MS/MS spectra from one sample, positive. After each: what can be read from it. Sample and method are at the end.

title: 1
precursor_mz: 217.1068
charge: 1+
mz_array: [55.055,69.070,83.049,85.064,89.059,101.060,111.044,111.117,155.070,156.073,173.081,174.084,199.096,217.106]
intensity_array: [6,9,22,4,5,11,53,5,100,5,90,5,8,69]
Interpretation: Composition C10H17O5+; not identified further. Observed at 9.2 min.
Peak formulas, by exact mass: 55.055 = C4H7+ (loss of C6H10O5); 69.070 = C5H9+ (loss of C5H8O5); 83.049 = C5H7O+ (loss of C5H10O4); 85.064 = C5H9O+ (loss of C5H8O4); 89.059 = C4H9O2+ (loss of C6H8O3); 101.060 = C5H9O2+ (loss of C5H8O3); 111.044 = C6H7O2+ (loss of C4H10O3); 111.117 = C8H15+ (loss of C2H2O5); 155.070 = C8H11O3+ (loss of C2H6O2); 173.081 = C8H13O4+ (loss of C2H4O); 199.096 = C10H15O4+ (loss of H2O); 217.106 = C10H17O5+ precursor

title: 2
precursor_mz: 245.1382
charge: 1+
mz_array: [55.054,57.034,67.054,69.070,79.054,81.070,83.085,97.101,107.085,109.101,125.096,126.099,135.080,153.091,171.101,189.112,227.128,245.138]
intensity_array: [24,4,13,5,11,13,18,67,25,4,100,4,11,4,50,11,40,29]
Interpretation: Composition C12H21O5+; not identified further. Observed at 9.1 min.
Peak formulas, by exact mass: 55.054 = C4H7+ (loss of C8H14O5); 57.034 = C3H5O+ (loss of C9H16O4); 67.054 = C5H7+ (loss of C7H14O5); 69.070 = C5H9+ (loss of C7H12O5); 79.054 = C6H7+ (loss of C6H14O5); 81.070 = C6H9+ (loss of C6H12O5); 83.085 = C6H11+ (loss of C6H10O5); 97.101 = C7H13+ (loss of C5H8O5); 107.085 = C8H11+ (loss of C4H10O5); 109.101 = C8H13+ (loss of C4H8O5); 125.096 = C8H13O+ (loss of C4H8O4); 135.080 = C9H11O+ (loss of C3H10O4); 153.091 = C9H13O2+ (loss of C3H8O3); 171.101 = C9H15O3+ (loss of C3H6O2); 189.112 = C9H17O4+ (loss of C3H4O); 227.128 = C12H19O4+ (loss of H2O); 245.138 = C12H21O5+ precursor

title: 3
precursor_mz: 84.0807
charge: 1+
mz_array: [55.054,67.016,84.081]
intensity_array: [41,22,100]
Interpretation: Composition C5H10N+; not identified further. Observed at 8.8 min.
Peak formulas, by exact mass: 55.054 = C4H7+ (loss of CH3N); 84.081 = C5H10N+ precursor

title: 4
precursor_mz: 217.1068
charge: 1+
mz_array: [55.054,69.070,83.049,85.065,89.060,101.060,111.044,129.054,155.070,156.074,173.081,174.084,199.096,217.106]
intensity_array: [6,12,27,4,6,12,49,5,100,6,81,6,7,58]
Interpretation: Composition C10H17O5+; not identified further. Observed at 8.5 min.
Peak formulas, by exact mass: 55.054 = C4H7+ (loss of C6H10O5); 69.070 = C5H9+ (loss of C5H8O5); 83.049 = C5H7O+ (loss of C5H10O4); 85.065 = C5H9O+ (loss of C5H8O4); 89.060 = C4H9O2+ (loss of C6H8O3); 101.060 = C5H9O2+ (loss of C5H8O3); 111.044 = C6H7O2+ (loss of C4H10O3); 129.054 = C6H9O3+ (loss of C4H8O2); 155.070 = C8H11O3+ (loss of C2H6O2); 173.081 = C8H13O4+ (loss of C2H4O); 199.096 = C10H15O4+ (loss of H2O); 217.106 = C10H17O5+ precursor

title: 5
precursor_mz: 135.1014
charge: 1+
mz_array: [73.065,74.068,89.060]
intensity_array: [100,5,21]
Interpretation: Composition C6H15O3+; not identified further. Observed at 8.7 min.
Peak formulas, by exact mass: 73.065 = C4H9O+ (loss of C2H6O2); 89.060 = C4H9O2+ (loss of C2H6O)

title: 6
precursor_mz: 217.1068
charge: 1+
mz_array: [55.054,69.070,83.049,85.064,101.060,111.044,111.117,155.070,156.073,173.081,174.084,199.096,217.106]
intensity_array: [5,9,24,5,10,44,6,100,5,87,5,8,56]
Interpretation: Composition C10H17O5+; not identified further. Observed at 9.0 min.
Peak formulas, by exact mass: 55.054 = C4H7+ (loss of C6H10O5); 69.070 = C5H9+ (loss of C5H8O5); 83.049 = C5H7O+ (loss of C5H10O4); 85.064 = C5H9O+ (loss of C5H8O4); 101.060 = C5H9O2+ (loss of C5H8O3); 111.044 = C6H7O2+ (loss of C4H10O3); 111.117 = C8H15+ (loss of C2H2O5); 155.070 = C8H11O3+ (loss of C2H6O2); 173.081 = C8H13O4+ (loss of C2H4O); 199.096 = C10H15O4+ (loss of H2O); 217.106 = C10H17O5+ precursor

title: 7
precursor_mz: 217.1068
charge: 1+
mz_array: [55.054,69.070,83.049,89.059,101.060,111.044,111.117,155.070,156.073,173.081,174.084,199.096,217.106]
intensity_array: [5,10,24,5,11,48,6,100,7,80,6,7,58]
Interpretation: Composition C10H17O5+; not identified further. Observed at 8.9 min.
Peak formulas, by exact mass: 55.054 = C4H7+ (loss of C6H10O5); 69.070 = C5H9+ (loss of C5H8O5); 83.049 = C5H7O+ (loss of C5H10O4); 89.059 = C4H9O2+ (loss of C6H8O3); 101.060 = C5H9O2+ (loss of C5H8O3); 111.044 = C6H7O2+ (loss of C4H10O3); 111.117 = C8H15+ (loss of C2H2O5); 155.070 = C8H11O3+ (loss of C2H6O2); 173.081 = C8H13O4+ (loss of C2H4O); 199.096 = C10H15O4+ (loss of H2O); 217.106 = C10H17O5+ precursor

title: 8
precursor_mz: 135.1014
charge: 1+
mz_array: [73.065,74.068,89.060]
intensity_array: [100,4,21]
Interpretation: Composition C6H15O3+; not identified further. Class: Organooxygen compounds. Observed at 8.8 min.
Peak formulas, by exact mass: 73.065 = C4H9O+ (loss of C2H6O2); 89.060 = C4H9O2+ (loss of C2H6O)

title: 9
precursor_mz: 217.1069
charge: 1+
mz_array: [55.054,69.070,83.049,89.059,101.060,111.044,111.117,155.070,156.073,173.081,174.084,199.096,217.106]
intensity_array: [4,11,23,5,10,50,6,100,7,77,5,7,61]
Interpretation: Composition C10H17O5+; not identified further. Observed at 9.4 min.
Peak formulas, by exact mass: 55.054 = C4H7+ (loss of C6H10O5); 69.070 = C5H9+ (loss of C5H8O5); 83.049 = C5H7O+ (loss of C5H10O4); 89.059 = C4H9O2+ (loss of C6H8O3); 101.060 = C5H9O2+ (loss of C5H8O3); 111.044 = C6H7O2+ (loss of C4H10O3); 111.117 = C8H15+ (loss of C2H2O5); 155.070 = C8H11O3+ (loss of C2H6O2); 173.081 = C8H13O4+ (loss of C2H4O); 199.096 = C10H15O4+ (loss of H2O); 217.106 = C10H17O5+ precursor

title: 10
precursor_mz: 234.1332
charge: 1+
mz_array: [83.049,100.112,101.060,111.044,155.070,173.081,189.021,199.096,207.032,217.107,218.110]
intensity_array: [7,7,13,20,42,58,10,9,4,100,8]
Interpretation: Composition C10H20NO5+; not identified further. Observed at 8.7 min.
Peak formulas, by exact mass: 83.049 = C5H7O+ (loss of C5H13NO4); 101.060 = C5H9O2+ (loss of C5H11NO3); 111.044 = C6H7O2+ (loss of C4H13NO3); 155.070 = C8H11O3+ (loss of C2H9NO2); 173.081 = C8H13O4+ (loss of C2H7NO); 199.096 = C10H15O4+ (loss of H2O + NH3); 217.107 = C10H17O5+ (loss of NH3)

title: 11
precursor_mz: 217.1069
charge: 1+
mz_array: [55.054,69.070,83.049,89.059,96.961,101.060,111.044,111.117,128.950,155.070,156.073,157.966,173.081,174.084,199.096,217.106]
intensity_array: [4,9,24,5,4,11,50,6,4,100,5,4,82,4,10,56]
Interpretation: Composition C10H17O5+; not identified further. Observed at 8.4 min.
Peak formulas, by exact mass: 55.054 = C4H7+ (loss of C6H10O5); 69.070 = C5H9+ (loss of C5H8O5); 83.049 = C5H7O+ (loss of C5H10O4); 89.059 = C4H9O2+ (loss of C6H8O3); 101.060 = C5H9O2+ (loss of C5H8O3); 111.044 = C6H7O2+ (loss of C4H10O3); 111.117 = C8H15+ (loss of C2H2O5); 155.070 = C8H11O3+ (loss of C2H6O2); 173.081 = C8H13O4+ (loss of C2H4O); 199.096 = C10H15O4+ (loss of H2O); 217.106 = C10H17O5+ precursor

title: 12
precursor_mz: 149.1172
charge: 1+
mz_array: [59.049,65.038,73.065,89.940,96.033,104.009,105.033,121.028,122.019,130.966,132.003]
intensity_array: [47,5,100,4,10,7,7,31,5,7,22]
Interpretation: C7H17O3+; most likely C7H16O3 as [M+H]+. No structure assigned. Observed at 8.9 min.
Ranked candidates for C7H16O3 [M+H]+: 1-(1-methoxypropan-2-yloxy)propan-2-ol, COCC(C)OCC(C)O (8%); 2-(2-methoxypropoxy)propan-1-ol, COC(C)COC(C)CO (3%); 1-(2-methoxypropoxy)propan-2-ol, COC(C)COCC(C)O (3%); something else (86%)
Peak formulas, by exact mass: 59.049 = C3H7O+ (loss of C4H10O2); 65.038 = C5H5+ (loss of C2H12O3); 73.065 = C4H9O+ (loss of C3H8O2)

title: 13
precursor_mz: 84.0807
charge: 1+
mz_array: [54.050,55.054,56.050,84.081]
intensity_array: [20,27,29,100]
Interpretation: Composition C5H10N+; not identified further. Observed at 9.2 min.
Ranked candidates for C5H9N [M+H]+: Pentanenitrile, CCCCC#N (17%); something else (83%)
Peak formulas, by exact mass: 55.054 = C4H7+ (loss of CH3N); 56.050 = C3H6N+ (loss of C2H4); 84.081 = C5H10N+ precursor

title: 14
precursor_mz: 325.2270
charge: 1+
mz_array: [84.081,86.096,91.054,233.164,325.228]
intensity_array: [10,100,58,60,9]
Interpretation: Composition C21H29N2O+; not identified further. Observed at 9.1 min.
Peak formulas, by exact mass: 84.081 = C5H10N+; 86.096 = C5H12N+; 91.054 = C7H7+; 233.164 = C14H21N2O+ (loss of C7H8); 325.228 = C21H29N2O+ precursor

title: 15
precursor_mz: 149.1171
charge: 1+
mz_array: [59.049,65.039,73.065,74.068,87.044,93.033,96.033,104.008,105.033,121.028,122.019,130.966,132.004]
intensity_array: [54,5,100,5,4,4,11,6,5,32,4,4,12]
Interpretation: C7H17O3+; most likely C7H16O3 as [M+H]+. No structure assigned. Observed at 9.3 min.
Ranked candidates for C7H16O3 [M+H]+: 1-(1-methoxypropan-2-yloxy)propan-2-ol, COCC(C)OCC(C)O (8%); 2-(2-methoxypropoxy)propan-1-ol, COC(C)COC(C)CO (3%); 1-(2-methoxypropoxy)propan-2-ol, COC(C)COCC(C)O (3%); something else (86%)
Peak formulas, by exact mass: 59.049 = C3H7O+ (loss of C4H10O2); 65.039 = C5H5+ (loss of C2H12O3); 73.065 = C4H9O+ (loss of C3H8O2); 87.044 = C4H7O2+ (loss of C3H10O)

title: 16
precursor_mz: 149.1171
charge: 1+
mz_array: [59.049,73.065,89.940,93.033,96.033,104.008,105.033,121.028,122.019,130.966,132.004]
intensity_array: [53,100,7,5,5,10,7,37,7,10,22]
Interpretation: C7H17O3+; most likely C7H16O3 as [M+H]+. No structure assigned. Class: Organooxygen compounds. Observed at 8.5 min.
Ranked candidates for C7H16O3 [M+H]+: 1-(1-methoxypropan-2-yloxy)propan-2-ol, COCC(C)OCC(C)O (8%); 2-(2-methoxypropoxy)propan-1-ol, COC(C)COC(C)CO (3%); 1-(2-methoxypropoxy)propan-2-ol, COC(C)COCC(C)O (3%); something else (86%)
Peak formulas, by exact mass: 59.049 = C3H7O+ (loss of C4H10O2); 73.065 = C4H9O+ (loss of C3H8O2)

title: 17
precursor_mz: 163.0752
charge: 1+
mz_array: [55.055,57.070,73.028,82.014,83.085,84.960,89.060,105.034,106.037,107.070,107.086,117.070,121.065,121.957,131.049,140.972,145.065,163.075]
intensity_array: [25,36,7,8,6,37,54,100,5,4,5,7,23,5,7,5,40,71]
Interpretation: Composition C10H11O2+; not identified further. Observed at 8.8 min.
Peak formulas, by exact mass: 55.055 = C4H7+ (loss of C6H4O2); 73.028 = C3H5O2+ (loss of C7H6); 105.034 = C7H5O+ (loss of C3H6O); 107.086 = C8H11+ (loss of C2O2); 117.070 = C9H9+ (loss of CH2O2); 121.065 = C8H9O+ (loss of C2H2O); 131.049 = C9H7O+ (loss of CH4O); 145.065 = C10H9O+ (loss of H2O); 163.075 = C10H11O2+ precursor

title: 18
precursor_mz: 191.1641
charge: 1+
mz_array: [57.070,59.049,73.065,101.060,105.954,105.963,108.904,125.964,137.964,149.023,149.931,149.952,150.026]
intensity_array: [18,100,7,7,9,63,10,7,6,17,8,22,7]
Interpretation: C10H23O3+; most likely C10H22O3 as [M+H]+. No structure assigned. Class: Organooxygen compounds. Observed at 9.2 min.
Ranked candidates for C10H22O3 [M+H]+: 1-(1-butoxypropan-2-yloxy)propan-2-ol, CCCCOCC(C)OCC(C)O (20%); 2-(2-butoxypropoxy)propan-1-ol, CCCCOC(C)COC(C)CO (4%); something else (76%)
Peak formulas, by exact mass: 57.070 = C4H9+ (loss of C6H14O3); 59.049 = C3H7O+ (loss of C7H16O2); 73.065 = C4H9O+ (loss of C6H14O2); 101.060 = C5H9O2+ (loss of C5H14O)

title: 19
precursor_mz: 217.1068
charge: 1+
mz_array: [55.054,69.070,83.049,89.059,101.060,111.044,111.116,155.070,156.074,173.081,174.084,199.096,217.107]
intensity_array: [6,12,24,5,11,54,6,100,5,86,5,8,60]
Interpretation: Composition C10H17O5+; not identified further. Observed at 8.7 min.
Peak formulas, by exact mass: 55.054 = C4H7+ (loss of C6H10O5); 69.070 = C5H9+ (loss of C5H8O5); 83.049 = C5H7O+ (loss of C5H10O4); 89.059 = C4H9O2+ (loss of C6H8O3); 101.060 = C5H9O2+ (loss of C5H8O3); 111.044 = C6H7O2+ (loss of C4H10O3); 111.116 = C8H15+ (loss of C2H2O5); 155.070 = C8H11O3+ (loss of C2H6O2); 173.081 = C8H13O4+ (loss of C2H4O); 199.096 = C10H15O4+ (loss of H2O); 217.107 = C10H17O5+ precursor

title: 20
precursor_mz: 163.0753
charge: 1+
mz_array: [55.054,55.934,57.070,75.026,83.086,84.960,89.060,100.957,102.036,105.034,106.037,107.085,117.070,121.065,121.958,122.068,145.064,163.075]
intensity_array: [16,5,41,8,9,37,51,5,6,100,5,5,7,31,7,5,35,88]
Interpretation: Composition C10H11O2+; not identified further. Observed at 8.6 min.
Peak formulas, by exact mass: 55.054 = C4H7+ (loss of C6H4O2); 105.034 = C7H5O+ (loss of C3H6O); 107.085 = C8H11+ (loss of C2O2); 117.070 = C9H9+ (loss of CH2O2); 121.065 = C8H9O+ (loss of C2H2O); 145.064 = C10H9O+ (loss of H2O); 163.075 = C10H11O2+ precursor

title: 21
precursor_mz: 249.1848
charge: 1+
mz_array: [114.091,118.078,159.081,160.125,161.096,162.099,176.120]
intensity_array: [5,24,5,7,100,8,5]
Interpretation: Composition C16H25O2+; not identified further. Possibly formed in the source. Observed at 8.7 min.
Peak formulas, by exact mass: 118.078 = C9H10+•; 161.096 = C11H13O+ (loss of C5H12O)

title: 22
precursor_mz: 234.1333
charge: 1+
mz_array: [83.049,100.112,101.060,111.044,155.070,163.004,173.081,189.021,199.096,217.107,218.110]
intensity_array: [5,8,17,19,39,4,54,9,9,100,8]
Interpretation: Composition C10H20NO5+; not identified further. Observed at 8.5 min.
Peak formulas, by exact mass: 83.049 = C5H7O+ (loss of C5H13NO4); 101.060 = C5H9O2+ (loss of C5H11NO3); 111.044 = C6H7O2+ (loss of C4H13NO3); 155.070 = C8H11O3+ (loss of C2H9NO2); 173.081 = C8H13O4+ (loss of C2H7NO); 199.096 = C10H15O4+ (loss of H2O + NH3); 217.107 = C10H17O5+ (loss of NH3)

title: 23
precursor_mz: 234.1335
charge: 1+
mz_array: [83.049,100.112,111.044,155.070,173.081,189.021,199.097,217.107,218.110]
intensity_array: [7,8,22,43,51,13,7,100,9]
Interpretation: Composition C10H20NO5+; not identified further. Observed at 9.1 min.
Peak formulas, by exact mass: 83.049 = C5H7O+ (loss of C5H13NO4); 111.044 = C6H7O2+ (loss of C4H13NO3); 155.070 = C8H11O3+ (loss of C2H9NO2); 173.081 = C8H13O4+ (loss of C2H7NO); 199.097 = C10H15O4+ (loss of H2O + NH3); 217.107 = C10H17O5+ (loss of NH3)

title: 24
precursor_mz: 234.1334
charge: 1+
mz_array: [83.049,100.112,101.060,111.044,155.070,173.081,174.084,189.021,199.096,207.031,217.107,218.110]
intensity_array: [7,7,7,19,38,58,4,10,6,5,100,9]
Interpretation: Composition C10H20NO5+; not identified further. Observed at 8.9 min.
Peak formulas, by exact mass: 83.049 = C5H7O+ (loss of C5H13NO4); 101.060 = C5H9O2+ (loss of C5H11NO3); 111.044 = C6H7O2+ (loss of C4H13NO3); 155.070 = C8H11O3+ (loss of C2H9NO2); 173.081 = C8H13O4+ (loss of C2H7NO); 199.096 = C10H15O4+ (loss of H2O + NH3); 217.107 = C10H17O5+ (loss of NH3)

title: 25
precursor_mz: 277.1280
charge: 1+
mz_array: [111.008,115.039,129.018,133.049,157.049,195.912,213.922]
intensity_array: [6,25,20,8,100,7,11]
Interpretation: Neutral formula C12H20O7 ([M+H]+); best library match Triethyl citrate, SMILES CCOC(=O)CC(O)(CC(=O)OCC)C(=O)OCC. A positional isomer or stereoisomer could give the same spectrum. Observed at 8.5 min.
Peak formulas, by exact mass: 111.008 = C5H3O3+ (loss of C7H18O4); 115.039 = C5H7O3+ (loss of C7H14O4); 129.018 = C5H5O4+ (loss of C7H16O3); 133.049 = C5H9O4+ (loss of C7H12O3); 157.049 = C7H9O4+ (loss of C5H12O3)

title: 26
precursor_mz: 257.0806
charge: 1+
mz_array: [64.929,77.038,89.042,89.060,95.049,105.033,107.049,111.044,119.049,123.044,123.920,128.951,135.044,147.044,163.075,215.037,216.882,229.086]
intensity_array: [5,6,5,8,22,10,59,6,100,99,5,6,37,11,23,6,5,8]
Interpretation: C15H13O4+; most likely C15H12O4 as [M+H]+. No structure assigned. Observed at 8.6 min.
Peak formulas, by exact mass: 77.038 = C6H5+ (loss of C9H8O4); 95.049 = C6H7O+ (loss of C9H6O3); 105.033 = C7H5O+ (loss of C8H8O3); 107.049 = C7H7O+ (loss of C8H6O3); 111.044 = C6H7O2+ (loss of C9H6O2); 119.049 = C8H7O+ (loss of C7H6O3); 123.044 = C7H7O2+ (loss of C8H6O2); 135.044 = C8H7O2+ (loss of C7H6O2); 147.044 = C9H7O2+ (loss of C6H6O2); 229.086 = C14H13O3+ (loss of CO)

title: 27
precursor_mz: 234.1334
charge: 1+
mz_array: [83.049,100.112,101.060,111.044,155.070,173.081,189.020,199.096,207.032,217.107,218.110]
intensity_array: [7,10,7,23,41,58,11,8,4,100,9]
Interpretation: Composition C10H20NO5+; not identified further. Observed at 9.2 min.
Peak formulas, by exact mass: 83.049 = C5H7O+ (loss of C5H13NO4); 101.060 = C5H9O2+ (loss of C5H11NO3); 111.044 = C6H7O2+ (loss of C4H13NO3); 155.070 = C8H11O3+ (loss of C2H9NO2); 173.081 = C8H13O4+ (loss of C2H7NO); 199.096 = C10H15O4+ (loss of H2O + NH3); 217.107 = C10H17O5+ (loss of NH3)

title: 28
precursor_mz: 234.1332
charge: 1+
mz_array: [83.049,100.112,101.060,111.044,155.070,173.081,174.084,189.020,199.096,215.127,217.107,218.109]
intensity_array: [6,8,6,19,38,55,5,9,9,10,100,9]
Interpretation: Composition C10H20NO5+; not identified further. Observed at 9.4 min.
Peak formulas, by exact mass: 83.049 = C5H7O+ (loss of C5H13NO4); 101.060 = C5H9O2+ (loss of C5H11NO3); 111.044 = C6H7O2+ (loss of C4H13NO3); 155.070 = C8H11O3+ (loss of C2H9NO2); 173.081 = C8H13O4+ (loss of C2H7NO); 199.096 = C10H15O4+ (loss of H2O + NH3); 217.107 = C10H17O5+ (loss of NH3)

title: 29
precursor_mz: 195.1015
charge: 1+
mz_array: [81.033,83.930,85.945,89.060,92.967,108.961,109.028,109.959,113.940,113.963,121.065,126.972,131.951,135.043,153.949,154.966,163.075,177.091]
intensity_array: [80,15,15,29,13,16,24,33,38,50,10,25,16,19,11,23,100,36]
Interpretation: C11H15O3+; most likely C11H14O3 as [M+H]+. No structure assigned. Observed at 8.6 min.
Peak formulas, by exact mass: 81.033 = C5H5O+ (loss of C6H10O2); 109.028 = C6H5O2+ (loss of C5H10O); 121.065 = C8H9O+ (loss of C3H6O2); 135.043 = C8H7O2+ (loss of C3H8O); 163.075 = C10H11O2+ (loss of CH4O); 177.091 = C11H13O2+ (loss of H2O)

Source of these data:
The study covers: Aspergillaceae sp., Meruliaceae sp.
Instrument: Q Exactive Plus
Study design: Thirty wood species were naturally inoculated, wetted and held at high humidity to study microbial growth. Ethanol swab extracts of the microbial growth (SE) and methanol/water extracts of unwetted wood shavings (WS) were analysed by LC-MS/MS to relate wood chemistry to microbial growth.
Method: reverse phase LC-MS/MS, Q Exactive Plus
Material: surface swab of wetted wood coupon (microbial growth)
Extract: ethanol swab extract
Data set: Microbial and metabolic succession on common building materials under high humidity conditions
Keywords: metabolomics, built environment, wood
MassIVE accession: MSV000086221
